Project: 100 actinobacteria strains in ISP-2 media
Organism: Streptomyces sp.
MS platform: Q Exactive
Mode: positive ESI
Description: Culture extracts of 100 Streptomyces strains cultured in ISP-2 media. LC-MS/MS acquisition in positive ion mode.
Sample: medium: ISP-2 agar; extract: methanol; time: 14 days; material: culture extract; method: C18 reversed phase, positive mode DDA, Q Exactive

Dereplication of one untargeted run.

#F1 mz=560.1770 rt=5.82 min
mz=113.060; h=67; label=C6H9O2+ / mz=131.071; h=100; label=C6H11O3+ / mz=295.061; h=28; label=C17H11O5+ / mz=367.082; h=20; label=C20H15O7+ (C7H15NO5 lost) / mz=384.108; h=13; label=C20H18NO7+ (C7H12O5 lost) / mz=395.077; h=83; label=C21H15O8+ (C6H15NO4 lost)
mz=396.080; h=10 / mz=413.087; h=94; label=C21H17O9+ (C6H13NO3 lost) / mz=414.091; h=13 / mz=430.114; h=18; label=C21H20NO9+ (C6H10O3 lost)
Annotation: Likely formula C27H29NO12 ([M+H]+, ion C27H30NO12+).

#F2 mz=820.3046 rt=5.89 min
mz=105.070; h=17; label=C8H9+ / mz=113.060; h=89; label=C6H9O2+ / mz=131.070; h=99; label=C6H11O3+ / mz=157.086; h=18; label=C8H13O3+ / mz=295.061; h=26; label=C17H11O5+ / mz=367.081; h=14; label=C20H15O7+
mz=384.108; h=19; label=C20H18NO7+ / mz=395.077; h=96; label=C21H15O8+ / mz=413.087; h=100; label=C21H17O9+ / mz=430.114; h=48; label=C21H20NO9+
Annotation: Likely formula C39H49NO18 ([M+H]+, ion C39H50NO18+).

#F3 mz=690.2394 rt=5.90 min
mz=113.060; h=74; label=C6H9O2+ / mz=131.070; h=81; label=C6H11O3+ / mz=295.060; h=34; label=C17H11O5+ / mz=367.082; h=27; label=C20H15O7+ / mz=384.108; h=17; label=C20H18NO7+ / mz=395.077; h=95; label=C21H15O8+
mz=396.080; h=12 / mz=413.087; h=100; label=C21H17O9+ / mz=414.091; h=13 / mz=430.114; h=27; label=C21H20NO9+
Annotation: Likely formula C33H39NO15 ([M+H]+, ion C33H40NO15+).

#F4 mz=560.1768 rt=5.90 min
mz=113.060; h=41; label=C6H9O2+ / mz=131.071; h=68; label=C6H11O3+ / mz=295.061; h=20; label=C17H11O5+ / mz=367.082; h=17; label=C20H15O7+ (C7H15NO5 lost) / mz=384.108; h=9; label=C20H18NO7+ (C7H12O5 lost) / mz=395.077; h=52; label=C21H15O8+ (C6H15NO4 lost)
mz=413.087; h=100; label=C21H17O9+ (C6H13NO3 lost) / mz=414.091; h=12 / mz=425.088; h=7; label=C22H17O9+ (C5H13NO3 lost) / mz=430.114; h=14; label=C21H20NO9+ (C6H10O3 lost)
Annotation: Likely formula C27H29NO12 ([M+H]+, ion C27H30NO12+).

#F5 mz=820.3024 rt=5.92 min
mz=113.060; h=67; label=C6H9O2+ / mz=131.070; h=85; label=C6H11O3+ / mz=157.086; h=13; label=C8H13O3+ / mz=295.061; h=26; label=C17H11O5+ / mz=367.082; h=16; label=C20H15O7+ / mz=384.108; h=21; label=C20H18NO7+
mz=395.077; h=84; label=C21H15O8+ / mz=412.103; h=12; label=C21H18NO8+ / mz=413.087; h=100; label=C21H17O9+ / mz=430.114; h=47; label=C21H20NO9+
Annotation: Likely formula C39H49NO18 ([M+H]+, ion C39H50NO18+).

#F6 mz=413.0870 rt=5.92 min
mz=283.061; h=26; label=C16H11O5+ (C5H6O4 lost) / mz=285.076; h=73; label=C16H13O5+ (C5H4O4 lost) / mz=299.092; h=18; label=C17H15O5+ (C4H2O4 lost) / mz=339.087; h=28; label=C19H15O6+ (C2H2O3 lost) / mz=352.058; h=26; label=C19H12O7+• / mz=353.066; h=22; label=C19H13O7+ (C2H4O2 lost)
mz=367.082; h=100; label=C20H15O7+ (CH2O2 lost) / mz=381.062; h=16; label=C20H13O8+ (CH4O lost) / mz=395.077; h=21; label=C21H15O8+ (H2O lost) / mz=413.087; h=91; label=precursor
Annotation: Composition C21H17O9+; not identified further.

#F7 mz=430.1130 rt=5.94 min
mz=285.076; h=6; label=C16H13O5+ (C5H7NO4 lost) / mz=295.061; h=16; label=C17H11O5+ (C4H9NO4 lost) / mz=339.087; h=5; label=C19H15O6+ (C2H5NO3 lost) / mz=363.050; h=7; label=C20H11O7+ (CH9NO2 lost) / mz=367.082; h=31; label=C20H15O7+ (CH5NO2 lost) / mz=381.061; h=5; label=C20H13O8+ (CH7NO lost)
mz=395.077; h=37; label=C21H15O8+ (H2O + NH3 lost) / mz=396.080; h=4 / mz=413.087; h=100; label=C21H17O9+ (NH3 lost) / mz=414.091; h=13
Annotation: Composition C21H20NO9+; not identified further. Class: Tetracyclines.

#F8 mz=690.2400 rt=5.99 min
mz=113.060; h=72; label=C6H9O2+ / mz=131.071; h=73; label=C6H11O3+ / mz=295.061; h=31; label=C17H11O5+ / mz=367.082; h=25; label=C20H15O7+ / mz=384.108; h=18; label=C20H18NO7+ / mz=395.077; h=92; label=C21H15O8+
mz=396.080; h=12 / mz=413.087; h=100; label=C21H17O9+ / mz=414.091; h=15 / mz=430.114; h=32; label=C21H20NO9+
Annotation: Likely formula C33H39NO15 ([M+H]+, ion C33H40NO15+).

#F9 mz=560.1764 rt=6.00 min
mz=113.060; h=44; label=C6H9O2+ / mz=131.070; h=68; label=C6H11O3+ / mz=295.061; h=22; label=C17H11O5+ / mz=367.082; h=18; label=C20H15O7+ (C7H15NO5 lost) / mz=384.108; h=11; label=C20H18NO7+ (C7H12O5 lost) / mz=395.077; h=61; label=C21H15O8+ (C6H15NO4 lost)
mz=396.080; h=8 / mz=413.087; h=100; label=C21H17O9+ (C6H13NO3 lost) / mz=414.091; h=14 / mz=430.114; h=16; label=C21H20NO9+ (C6H10O3 lost)
Annotation: Likely formula C27H29NO12 ([M+H]+, ion C27H30NO12+).

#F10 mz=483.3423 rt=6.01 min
mz=101.060; h=16; label=C5H9O2+ / mz=113.060; h=14; label=C6H9O2+ / mz=123.042; h=13 / mz=123.081; h=13; label=C8H11O+ / mz=130.050; h=79; label=C5H8NO3+ / mz=132.102; h=81; label=C6H14NO2+
mz=198.113; h=100; label=C10H16NO3+ / mz=243.135; h=59; label=C11H19N2O4+ / mz=244.119; h=25; label=C11H18NO5+ / mz=261.145; h=78; label=C11H21N2O5+
Annotation: Likely formula C26H46N2O6 ([M+H]+, ion C26H47N2O6+). Class: Carboxylic acids and derivatives.

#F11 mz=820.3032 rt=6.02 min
mz=113.060; h=68; label=C6H9O2+ / mz=131.071; h=87; label=C6H11O3+ / mz=157.086; h=13; label=C8H13O3+ / mz=295.061; h=29; label=C17H11O5+ / mz=367.082; h=18; label=C20H15O7+ / mz=384.108; h=24; label=C20H18NO7+
mz=395.077; h=85; label=C21H15O8+ / mz=412.104; h=13; label=C21H18NO8+ / mz=413.087; h=100; label=C21H17O9+ / mz=430.114; h=52; label=C21H20NO9+
Annotation: Likely formula C39H49NO18 ([M+H]+, ion C39H50NO18+).

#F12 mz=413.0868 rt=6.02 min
mz=283.061; h=23; label=C16H11O5+ (C5H6O4 lost) / mz=285.076; h=64; label=C16H13O5+ (C5H4O4 lost) / mz=299.092; h=20; label=C17H15O5+ (C4H2O4 lost) / mz=339.087; h=29; label=C19H15O6+ (C2H2O3 lost) / mz=352.058; h=30; label=C19H12O7+• / mz=353.066; h=21; label=C19H13O7+ (C2H4O2 lost)
mz=367.082; h=100; label=C20H15O7+ (CH2O2 lost) / mz=381.061; h=18; label=C20H13O8+ (CH4O lost) / mz=395.077; h=27; label=C21H15O8+ (H2O lost) / mz=413.087; h=76; label=precursor
Annotation: Likely formula C21H16O9 ([M+H]+, ion C21H17O9+).

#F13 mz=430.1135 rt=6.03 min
mz=285.076; h=6; label=C16H13O5+ (C5H7NO4 lost) / mz=295.060; h=17; label=C17H11O5+ (C4H9NO4 lost) / mz=339.087; h=5; label=C19H15O6+ (C2H5NO3 lost) / mz=363.050; h=7; label=C20H11O7+ (CH9NO2 lost) / mz=367.082; h=32; label=C20H15O7+ (CH5NO2 lost) / mz=381.061; h=6; label=C20H13O8+ (CH7NO lost)
mz=395.077; h=39; label=C21H15O8+ (H2O + NH3 lost) / mz=396.080; h=4 / mz=413.087; h=100; label=C21H17O9+ (NH3 lost) / mz=414.091; h=12
Annotation: Composition C21H20NO9+; not identified further.

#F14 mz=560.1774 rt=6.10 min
mz=113.060; h=59; label=C6H9O2+ / mz=131.071; h=95; label=C6H11O3+ / mz=295.061; h=27; label=C17H11O5+ / mz=367.082; h=24; label=C20H15O7+ (C7H15NO5 lost) / mz=384.108; h=17; label=C20H18NO7+ (C7H12O5 lost) / mz=395.077; h=75; label=C21H15O8+ (C6H15NO4 lost)
mz=396.080; h=10 / mz=413.088; h=100; label=C21H17O9+ (C6H13NO3 lost) / mz=414.091; h=16 / mz=430.114; h=15; label=C21H20NO9+ (C6H10O3 lost)
Annotation: Likely formula C27H29NO12 ([M+H]+, ion C27H30NO12+).

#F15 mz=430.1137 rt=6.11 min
mz=285.076; h=6; label=C16H13O5+ (C5H7NO4 lost) / mz=295.061; h=19; label=C17H11O5+ (C4H9NO4 lost) / mz=339.087; h=5; label=C19H15O6+ (C2H5NO3 lost) / mz=363.051; h=6; label=C20H11O7+ (CH9NO2 lost) / mz=367.082; h=30; label=C20H15O7+ (CH5NO2 lost) / mz=381.061; h=6; label=C20H13O8+ (CH7NO lost)
mz=395.077; h=36; label=C21H15O8+ (H2O + NH3 lost) / mz=396.080; h=5 / mz=413.088; h=100; label=C21H17O9+ (NH3 lost) / mz=414.091; h=10
Annotation: Composition C21H20NO9+; not identified further. Class: Tetracyclines.

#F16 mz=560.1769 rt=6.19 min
mz=113.060; h=43; label=C6H9O2+ / mz=131.071; h=76; label=C6H11O3+ / mz=295.061; h=19; label=C17H11O5+ / mz=367.082; h=22; label=C20H15O7+ (C7H15NO5 lost) / mz=384.109; h=13; label=C20H18NO7+ (C7H12O5 lost) / mz=395.077; h=66; label=C21H15O8+ (C6H15NO4 lost)
mz=396.079; h=12 / mz=413.088; h=100; label=C21H17O9+ (C6H13NO3 lost) / mz=414.091; h=10 / mz=430.114; h=21; label=C21H20NO9+ (C6H10O3 lost)
Annotation: Likely formula C27H29NO12 ([M+H]+, ion C27H30NO12+).

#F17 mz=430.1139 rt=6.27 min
mz=285.076; h=5; label=C16H13O5+ (C5H7NO4 lost) / mz=295.061; h=16; label=C17H11O5+ (C4H9NO4 lost) / mz=339.087; h=4; label=C19H15O6+ (C2H5NO3 lost) / mz=363.051; h=7; label=C20H11O7+ (CH9NO2 lost) / mz=367.082; h=31; label=C20H15O7+ (CH5NO2 lost) / mz=381.061; h=4; label=C20H13O8+ (CH7NO lost)
mz=395.077; h=39; label=C21H15O8+ (H2O + NH3 lost) / mz=396.080; h=5 / mz=413.088; h=100; label=C21H17O9+ (NH3 lost) / mz=414.091; h=11
Annotation: Composition C21H20NO9+; not identified further. Class: Tetracyclines.

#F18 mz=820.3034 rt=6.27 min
mz=113.060; h=68; label=C6H9O2+ / mz=131.071; h=88; label=C6H11O3+ / mz=157.086; h=14; label=C8H13O3+ / mz=295.061; h=30; label=C17H11O5+ / mz=367.082; h=13; label=C20H15O7+ / mz=384.109; h=20; label=C20H18NO7+
mz=395.077; h=80; label=C21H15O8+ / mz=412.103; h=10; label=C21H18NO8+ / mz=413.087; h=100; label=C21H17O9+ / mz=430.114; h=50; label=C21H20NO9+
Annotation: Composition C39H50NO18+; not identified further.

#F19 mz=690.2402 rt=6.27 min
mz=113.060; h=65; label=C6H9O2+ / mz=131.071; h=62; label=C6H11O3+ / mz=295.061; h=29; label=C17H11O5+ / mz=367.082; h=20; label=C20H15O7+ / mz=384.108; h=17; label=C20H18NO7+ / mz=395.077; h=88; label=C21H15O8+
mz=396.080; h=12 / mz=413.087; h=100; label=C21H17O9+ / mz=414.090; h=13 / mz=430.114; h=27; label=C21H20NO9+
Annotation: Likely formula C33H39NO15 ([M+H]+, ion C33H40NO15+).

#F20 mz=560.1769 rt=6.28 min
mz=113.060; h=44; label=C6H9O2+ / mz=131.070; h=69; label=C6H11O3+ / mz=295.061; h=21; label=C17H11O5+ / mz=367.082; h=18; label=C20H15O7+ (C7H15NO5 lost) / mz=384.108; h=12; label=C20H18NO7+ (C7H12O5 lost) / mz=395.077; h=64; label=C21H15O8+ (C6H15NO4 lost)
mz=396.080; h=9 / mz=413.087; h=100; label=C21H17O9+ (C6H13NO3 lost) / mz=414.091; h=14 / mz=430.114; h=16; label=C21H20NO9+ (C6H10O3 lost)
Annotation: Likely formula C27H29NO12 ([M+H]+, ion C27H30NO12+).

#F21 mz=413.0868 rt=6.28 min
mz=283.061; h=25; label=C16H11O5+ (C5H6O4 lost) / mz=285.076; h=65; label=C16H13O5+ (C5H4O4 lost) / mz=299.092; h=18; label=C17H15O5+ (C4H2O4 lost) / mz=339.087; h=31; label=C19H15O6+ (C2H2O3 lost) / mz=352.058; h=28; label=C19H12O7+• / mz=353.066; h=20; label=C19H13O7+ (C2H4O2 lost)
mz=367.082; h=100; label=C20H15O7+ (CH2O2 lost) / mz=381.061; h=20; label=C20H13O8+ (CH4O lost) / mz=395.077; h=22; label=C21H15O8+ (H2O lost) / mz=413.087; h=79; label=precursor
Annotation: Likely formula C21H16O9 ([M+H]+, ion C21H17O9+).

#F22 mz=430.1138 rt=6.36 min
mz=285.076; h=5; label=C16H13O5+ (C5H7NO4 lost) / mz=295.061; h=11; label=C17H11O5+ (C4H9NO4 lost) / mz=339.087; h=4 / mz=363.051; h=4; label=C20H11O7+ (CH9NO2 lost) / mz=367.082; h=20; label=C20H15O7+ (CH5NO2 lost) / mz=381.061; h=4
mz=395.077; h=24; label=C21H15O8+ (H2O + NH3 lost) / mz=396.080; h=3 / mz=413.087; h=100; label=C21H17O9+ (NH3 lost) / mz=414.091; h=11
Annotation: Composition C21H20NO9+; not identified further. Class: Tetracyclines.

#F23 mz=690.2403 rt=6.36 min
mz=113.060; h=85; label=C6H9O2+ / mz=131.071; h=74; label=C6H11O3+ / mz=157.086; h=21; label=C8H13O3+ / mz=295.061; h=33; label=C17H11O5+ / mz=367.082; h=24; label=C20H15O7+ / mz=384.108; h=19; label=C20H18NO7+
mz=395.077; h=93; label=C21H15O8+ / mz=413.087; h=100; label=C21H17O9+ / mz=414.091; h=13 / mz=430.114; h=30; label=C21H20NO9+
Annotation: Likely formula C33H39NO15 ([M+H]+, ion C33H40NO15+).

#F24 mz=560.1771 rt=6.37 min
mz=113.060; h=60; label=C6H9O2+ / mz=131.071; h=100; label=C6H11O3+ / mz=295.061; h=23; label=C17H11O5+ / mz=367.082; h=21; label=C20H15O7+ (C7H15NO5 lost) / mz=384.108; h=17; label=C20H18NO7+ (C7H12O5 lost) / mz=395.077; h=77; label=C21H15O8+ (C6H15NO4 lost)
mz=396.080; h=10 / mz=413.087; h=99; label=C21H17O9+ (C6H13NO3 lost) / mz=414.091; h=14 / mz=430.114; h=20; label=C21H20NO9+ (C6H10O3 lost)
Annotation: Likely formula C27H29NO12 ([M+H]+, ion C27H30NO12+).

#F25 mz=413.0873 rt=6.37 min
mz=283.060; h=17; label=C16H11O5+ (C5H6O4 lost) / mz=285.076; h=63; label=C16H13O5+ (C5H4O4 lost) / mz=295.061; h=14; label=C17H11O5+ (C4H6O4 lost) / mz=339.087; h=23; label=C19H15O6+ (C2H2O3 lost) / mz=352.058; h=21; label=C19H12O7+• / mz=353.066; h=24; label=C19H13O7+ (C2H4O2 lost)
mz=367.082; h=100; label=C20H15O7+ (CH2O2 lost) / mz=381.061; h=19; label=C20H13O8+ (CH4O lost) / mz=395.077; h=25; label=C21H15O8+ (H2O lost) / mz=413.087; h=92; label=precursor
Annotation: Likely formula C21H16O9 ([M+H]+, ion C21H17O9+).

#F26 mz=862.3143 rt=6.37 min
mz=113.060; h=57; label=C6H9O2+ / mz=131.070; h=100; label=C6H11O3+ / mz=155.071; h=12; label=C8H11O3+ / mz=295.061; h=28; label=C17H11O5+ / mz=367.082; h=17; label=C20H15O7+ / mz=384.109; h=20; label=C20H18NO7+
mz=395.077; h=89; label=C21H15O8+ / mz=413.087; h=96; label=C21H17O9+ / mz=414.091; h=13 / mz=430.114; h=52; label=C21H20NO9+
Annotation: Composition C41H52NO19+; not identified further.

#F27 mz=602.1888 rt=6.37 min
mz=295.061; h=21; label=C17H11O5+ / mz=363.051; h=6; label=C20H11O7+ / mz=367.082; h=27; label=C20H15O7+ / mz=381.061; h=4 / mz=384.108; h=8; label=C20H18NO7+ / mz=395.077; h=63; label=C21H15O8+
mz=396.081; h=7 / mz=413.087; h=100; label=C21H17O9+ (C8H15NO4 lost) / mz=414.090; h=11 / mz=430.114; h=7; label=C21H20NO9+ (C8H12O4 lost)
Annotation: Composition C29H32NO13+; not identified further.

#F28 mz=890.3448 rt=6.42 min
mz=113.060; h=100; label=C6H9O2+ / mz=131.071; h=44; label=C6H11O3+ / mz=201.112; h=17; label=C10H17O4+ / mz=295.061; h=14; label=C17H11O5+ / mz=367.082; h=10; label=C20H15O7+ / mz=384.108; h=11; label=C20H18NO7+
mz=395.077; h=48; label=C21H15O8+ / mz=413.087; h=63; label=C21H17O9+ / mz=414.091; h=8 / mz=430.114; h=35; label=C21H20NO9+
Annotation: Composition C43H56NO19+; not identified further.

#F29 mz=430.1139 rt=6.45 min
mz=123.081; h=5; label=C8H11O+ / mz=285.076; h=7; label=C16H13O5+ (C5H7NO4 lost) / mz=295.061; h=15; label=C17H11O5+ (C4H9NO4 lost) / mz=339.086; h=5; label=C19H15O6+ (C2H5NO3 lost) / mz=367.082; h=26; label=C20H15O7+ (CH5NO2 lost) / mz=381.062; h=5; label=C20H13O8+ (CH7NO lost)
mz=395.077; h=32; label=C21H15O8+ (H2O + NH3 lost) / mz=396.079; h=5 / mz=413.087; h=100; label=C21H17O9+ (NH3 lost) / mz=414.091; h=12
Annotation: Composition C21H20NO9+; not identified further. Class: Tetracyclines.

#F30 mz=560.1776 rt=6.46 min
mz=113.060; h=56; label=C6H9O2+ / mz=131.070; h=100; label=C6H11O3+ / mz=295.061; h=21; label=C17H11O5+ / mz=367.082; h=21; label=C20H15O7+ (C7H15NO5 lost) / mz=384.108; h=14; label=C20H18NO7+ (C7H12O5 lost) / mz=395.077; h=80; label=C21H15O8+ (C6H15NO4 lost)
mz=396.080; h=9 / mz=413.087; h=90; label=C21H17O9+ (C6H13NO3 lost) / mz=414.090; h=15 / mz=430.114; h=20; label=C21H20NO9+ (C6H10O3 lost)
Annotation: Likely formula C27H29NO12 ([M+H]+, ion C27H30NO12+).

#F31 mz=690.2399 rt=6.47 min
mz=113.060; h=100; label=C6H9O2+ / mz=131.070; h=80; label=C6H11O3+ / mz=157.086; h=28; label=C8H13O3+ / mz=295.061; h=30; label=C17H11O5+ / mz=367.082; h=25; label=C20H15O7+ / mz=384.109; h=20; label=C20H18NO7+
mz=395.077; h=96; label=C21H15O8+ / mz=396.081; h=11 / mz=413.087; h=96; label=C21H17O9+ / mz=430.114; h=36; label=C21H20NO9+
Annotation: Likely formula C33H39NO15 ([M+H]+, ion C33H40NO15+).

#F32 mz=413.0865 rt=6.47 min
mz=283.061; h=23; label=C16H11O5+ (C5H6O4 lost) / mz=285.076; h=60; label=C16H13O5+ (C5H4O4 lost) / mz=299.092; h=16; label=C17H15O5+ (C4H2O4 lost) / mz=339.087; h=28; label=C19H15O6+ (C2H2O3 lost) / mz=352.058; h=30; label=C19H12O7+• / mz=353.066; h=17; label=C19H13O7+ (C2H4O2 lost)
mz=367.082; h=100; label=C20H15O7+ (CH2O2 lost) / mz=381.061; h=17; label=C20H13O8+ (CH4O lost) / mz=395.077; h=25; label=C21H15O8+ (H2O lost) / mz=413.087; h=80; label=precursor
Annotation: Likely formula C21H16O9 ([M+H]+, ion C21H17O9+).

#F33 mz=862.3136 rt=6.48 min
mz=113.060; h=60; label=C6H9O2+ / mz=131.070; h=100; label=C6H11O3+ / mz=155.070; h=11; label=C8H11O3+ / mz=295.061; h=31; label=C17H11O5+ / mz=367.082; h=19; label=C20H15O7+ / mz=384.108; h=20; label=C20H18NO7+
mz=395.077; h=91; label=C21H15O8+ / mz=412.103; h=13; label=C21H18NO8+ / mz=413.087; h=100; label=C21H17O9+ / mz=430.114; h=56; label=C21H20NO9+
Annotation: Composition C41H52NO19+; not identified further.

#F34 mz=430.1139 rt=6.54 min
mz=285.076; h=6; label=C16H13O5+ (C5H7NO4 lost) / mz=295.061; h=16; label=C17H11O5+ (C4H9NO4 lost) / mz=339.087; h=7; label=C19H15O6+ (C2H5NO3 lost) / mz=363.051; h=7; label=C20H11O7+ (CH9NO2 lost) / mz=367.082; h=30; label=C20H15O7+ (CH5NO2 lost) / mz=381.061; h=5; label=C20H13O8+ (CH7NO lost)
mz=395.077; h=34; label=C21H15O8+ (H2O + NH3 lost) / mz=396.081; h=5 / mz=413.088; h=100; label=C21H17O9+ (NH3 lost) / mz=414.091; h=13
Annotation: Composition C21H20NO9+; not identified further. Class: Tetracyclines.

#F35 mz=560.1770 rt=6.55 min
mz=113.060; h=60; label=C6H9O2+ / mz=131.071; h=100; label=C6H11O3+ / mz=273.076; h=11; label=C15H13O5+ / mz=295.061; h=31; label=C17H11O5+ / mz=367.082; h=26; label=C20H15O7+ (C7H15NO5 lost) / mz=384.109; h=21; label=C20H18NO7+ (C7H12O5 lost)
mz=395.077; h=80; label=C21H15O8+ (C6H15NO4 lost) / mz=413.087; h=91; label=C21H17O9+ (C6H13NO3 lost) / mz=414.091; h=12 / mz=430.114; h=20; label=C21H20NO9+ (C6H10O3 lost)
Annotation: Likely formula C27H29NO12 ([M+H]+, ion C27H30NO12+).

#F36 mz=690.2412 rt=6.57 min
mz=113.060; h=78; label=C6H9O2+ / mz=131.071; h=75; label=C6H11O3+ / mz=157.086; h=12; label=C8H13O3+ / mz=295.061; h=34; label=C17H11O5+ / mz=367.082; h=24; label=C20H15O7+ / mz=384.108; h=19; label=C20H18NO7+
mz=395.077; h=98; label=C21H15O8+ / mz=396.080; h=11 / mz=413.087; h=100; label=C21H17O9+ / mz=430.114; h=28; label=C21H20NO9+
Annotation: Likely formula C33H39NO15 ([M+H]+, ion C33H40NO15+).

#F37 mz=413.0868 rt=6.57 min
mz=283.061; h=22; label=C16H11O5+ (C5H6O4 lost) / mz=285.076; h=72; label=C16H13O5+ (C5H4O4 lost) / mz=299.092; h=19; label=C17H15O5+ (C4H2O4 lost) / mz=339.087; h=31; label=C19H15O6+ (C2H2O3 lost) / mz=352.058; h=27; label=C19H12O7+• / mz=353.066; h=20; label=C19H13O7+ (C2H4O2 lost)
mz=367.082; h=100; label=C20H15O7+ (CH2O2 lost) / mz=381.061; h=16; label=C20H13O8+ (CH4O lost) / mz=395.077; h=24; label=C21H15O8+ (H2O lost) / mz=413.088; h=89; label=precursor
Annotation: Composition C21H17O9+; not identified further.

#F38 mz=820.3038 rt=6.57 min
mz=113.060; h=87; label=C6H9O2+ / mz=131.071; h=98; label=C6H11O3+ / mz=295.061; h=32; label=C17H11O5+ / mz=384.108; h=19; label=C20H18NO7+ / mz=395.077; h=85; label=C21H15O8+ / mz=396.080; h=34
mz=413.087; h=100; label=C21H17O9+ / mz=414.091; h=41 / mz=430.114; h=48; label=C21H20NO9+ / mz=431.118; h=19
Annotation: Composition C39H50NO18+; not identified further.
